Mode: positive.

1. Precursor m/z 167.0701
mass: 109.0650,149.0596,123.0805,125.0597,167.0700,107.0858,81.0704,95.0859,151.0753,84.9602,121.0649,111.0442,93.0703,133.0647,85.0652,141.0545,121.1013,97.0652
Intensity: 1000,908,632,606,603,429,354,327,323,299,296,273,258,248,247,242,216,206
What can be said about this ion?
The ion is C9H11O3+. Confidence 1.00. Observed at 70 s.
Peak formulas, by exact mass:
  81.0704: C6H9+ (C3H2O3 lost)
  85.0652: C5H9O+ (C4H2O2 lost)
  93.0703: C7H9+ (C2H2O3 lost)
  95.0859: C7H11+ (C2O3 lost)
  97.0652: C6H9O+ (C3H2O2 lost)
  109.0650: C7H9O+ (C2H2O2 lost)
  111.0442: C6H7O2+ (C3H4O lost)
  121.0649: C8H9O+ (CH2O2 lost)
  125.0597: C7H9O2+ (C2H2O lost)
  141.0545: C7H9O3+ (C2H2 lost)
  149.0596: C9H9O2+ (H2O lost)
  167.0700: C9H11O3+ (precursor)

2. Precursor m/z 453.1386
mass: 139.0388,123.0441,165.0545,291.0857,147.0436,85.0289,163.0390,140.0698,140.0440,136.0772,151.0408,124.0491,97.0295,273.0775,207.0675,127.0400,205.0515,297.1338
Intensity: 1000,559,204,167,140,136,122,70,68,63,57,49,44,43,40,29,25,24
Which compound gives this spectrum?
Ion C21H25O11+, likely [M+H]+ of C21H24O11; structure open. Likely class: Flavonoids. Confidence 0.98. Observed at 71 s.
Peak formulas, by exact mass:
  85.0289: C4H5O2+
  123.0441: C7H7O2+
  139.0388: C7H7O3+
  147.0436: C9H7O2+
  163.0390: C9H7O3+
  165.0545: C9H9O3+
  291.0857: C15H15O6+
Candidates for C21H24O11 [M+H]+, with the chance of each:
  Catechin 7-O-glucopyranoside, OCC1OC(Oc2cc(O)c3c(c2)OC(c2ccc(O)c(O)c2)C(O)C3)C(O)C(O)C1O (50%)
  Catechin-5-O-glucoside, OCC1OC(Oc2cc(O)cc3c2CC(O)C(c2ccc(O)c(O)c2)O3)C(O)C(O)C1O (17%)
  Catechin 4'-O-glucopyranoside, OCC1OC(Oc2ccc(C3Oc4cc(O)cc(O)c4CC3O)cc2O)C(O)C(O)C1O (7%)
  Catechin 3'-glucoside, OCC1OC(Oc2cc(C3Oc4cc(O)cc(O)c4CC3O)ccc2O)C(O)C(O)C1O (5%)
  something else (21%)

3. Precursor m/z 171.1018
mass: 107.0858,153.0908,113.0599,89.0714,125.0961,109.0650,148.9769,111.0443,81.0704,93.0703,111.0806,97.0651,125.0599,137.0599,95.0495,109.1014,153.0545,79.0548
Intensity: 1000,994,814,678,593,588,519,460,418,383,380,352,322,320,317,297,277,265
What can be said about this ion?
The ion is C9H15O3+. Confidence 1.00. Observed at 71 s.
Peak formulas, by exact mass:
  79.0548: C6H7+ (C3H8O3 lost)
  81.0704: C6H9+ (C3H6O3 lost)
  93.0703: C7H9+ (C2H6O3 lost)
  95.0495: C6H7O+ (C3H8O2 lost)
  97.0651: C6H9O+ (C3H6O2 lost)
  107.0858: C8H11+ (CH2O2 + H2O lost)
  109.0650: C7H9O+ (C2H6O2 lost)
  109.1014: C8H13+ (CH2O3 lost)
  111.0443: C6H7O2+ (C3H8O lost)
  111.0806: C7H11O+ (C2H4O2 lost)
  113.0599: C6H9O2+ (C3H6O lost)
  125.0599: C7H9O2+ (C2H6O lost)
  137.0599: C8H9O2+ (CH6O lost)

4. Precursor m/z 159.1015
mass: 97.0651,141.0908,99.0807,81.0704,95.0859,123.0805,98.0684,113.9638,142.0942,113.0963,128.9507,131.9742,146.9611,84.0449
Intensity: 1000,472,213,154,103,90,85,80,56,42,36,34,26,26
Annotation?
Ion C8H15O3+, likely [M+H]+ of C8H14O3; structure open. Confidence 0.97. Observed at 72 s.
Peak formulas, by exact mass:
  81.0704: C6H9+ (C2H6O3 lost)
  95.0859: C7H11+ (CH2O2 + H2O lost)
  97.0651: C6H9O+ (C2H6O2 lost)
  99.0807: C6H11O+ (C2H4O2 lost)
  113.0963: C7H13O+ (CH2O2 lost)
  141.0908: C8H13O2+ (H2O lost)

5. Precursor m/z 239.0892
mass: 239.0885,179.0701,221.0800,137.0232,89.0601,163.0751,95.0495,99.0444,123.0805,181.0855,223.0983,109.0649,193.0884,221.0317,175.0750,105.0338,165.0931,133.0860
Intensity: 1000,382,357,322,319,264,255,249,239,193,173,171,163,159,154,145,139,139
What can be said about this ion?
The ion is C10H16NaO5+. This ion alone may not settle the call. Confidence 0.97. Observed at 75 s.
Peak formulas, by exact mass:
  89.0601: C4H9O2+
  95.0495: C6H7O+
  99.0444: C5H7O2+
  105.0338: C7H5O+
  109.0649: C7H9O+
  137.0232: C7H5O3+
  163.0751: C10H11O2+ (H5NaO3 lost)
  179.0701: C10H11O3+ (H5NaO2 lost)
  181.0855: C10H13O3+ (H3NaO2 lost)
  239.0885: C10H16NaO5+ (precursor)

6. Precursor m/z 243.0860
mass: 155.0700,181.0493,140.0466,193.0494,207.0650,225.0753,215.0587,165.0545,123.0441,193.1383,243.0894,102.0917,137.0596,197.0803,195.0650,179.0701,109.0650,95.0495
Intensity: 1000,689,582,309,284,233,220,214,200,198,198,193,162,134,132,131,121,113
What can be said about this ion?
Ion C11H15O6+, likely [M+H]+ of C11H14O6; structure open. Confidence 0.97. Observed at 76 s.
Peak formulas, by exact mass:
  95.0495: C6H7O+
  109.0650: C7H9O+
  123.0441: C7H7O2+
  137.0596: C8H9O2+
  140.0466: C7H8O3+•
  155.0700: C8H11O3+ (C3H4O3 lost)
  165.0545: C9H9O3+ (C2H6O3 lost)
  179.0701: C10H11O3+ (CH2O2 + H2O lost)
  181.0493: C9H9O4+ (C2H6O2 lost)
  193.0494: C10H9O4+ (CH6O2 lost)
  195.0650: C10H11O4+ (CH4O2 lost)
  197.0803: C10H13O4+ (CH2O2 lost)
  207.0650: C11H11O4+ (2 H2O lost)
  225.0753: C11H13O5+ (H2O lost)
Candidates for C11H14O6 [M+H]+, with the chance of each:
  2,3-dihydroxy-1-(4-hydroxy-3,5-dimethoxyphenyl)propan-1-one, COc1cc(C(=O)C(O)CO)cc(OC)c1O (48%)
  methyl 2-hydroxy-2-(4-hydroxy-3,5-dimethoxyphenyl)acetate, COC(=O)C(O)c1cc(OC)c(O)c(OC)c1 (4%)
  something else (48%)

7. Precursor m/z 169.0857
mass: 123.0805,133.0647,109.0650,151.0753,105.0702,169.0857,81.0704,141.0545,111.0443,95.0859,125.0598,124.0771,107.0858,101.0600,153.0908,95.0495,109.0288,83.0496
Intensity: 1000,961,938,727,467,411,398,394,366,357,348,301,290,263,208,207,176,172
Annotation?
The ion is C9H13O3+. Confidence 1.00. Observed at 76 s.
Peak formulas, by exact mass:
  81.0704: C6H9+ (C3H4O3 lost)
  83.0496: C5H7O+ (C4H6O2 lost)
  95.0495: C6H7O+ (C3H6O2 lost)
  95.0859: C7H11+ (C2H2O3 lost)
  101.0600: C5H9O2+ (C4H4O lost)
  105.0702: C8H9+ (CH2O2 + H2O lost)
  107.0858: C8H11+ (CH2O3 lost)
  109.0288: C6H5O2+ (C3H8O lost)
  109.0650: C7H9O+ (C2H4O2 lost)
  111.0443: C6H7O2+ (C3H6O lost)
  125.0598: C7H9O2+ (C2H4O lost)
  133.0647: C9H9O+ (2 H2O lost)
  141.0545: C7H9O3+ (C2H4 lost)
  151.0753: C9H11O2+ (H2O lost)
  169.0857: C9H13O3+ (precursor)

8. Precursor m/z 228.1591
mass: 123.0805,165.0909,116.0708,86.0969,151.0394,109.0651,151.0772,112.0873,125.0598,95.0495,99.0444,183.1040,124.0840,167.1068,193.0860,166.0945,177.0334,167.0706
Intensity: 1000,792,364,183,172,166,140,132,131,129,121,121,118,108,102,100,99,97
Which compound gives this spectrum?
The ion is C12H22NO3+. Confidence 1.00. Observed at 77 s.
Peak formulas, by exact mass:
  95.0495: C6H7O+
  99.0444: C5H7O2+
  109.0651: C7H9O+
  125.0598: C7H9O2+
  165.0909: C10H13O2+ (C2H9NO lost)
  167.1068: C10H15O2+ (C2H7NO lost)

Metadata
Source given for the study: drinking fountain
Mass spectrometer: Q Exactive
Preparation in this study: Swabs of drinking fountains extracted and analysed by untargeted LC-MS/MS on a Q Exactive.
Material: drinking fountain swab
Setting: public drinking fountain
Data set: Wide MS Course Human Habitat Group 5
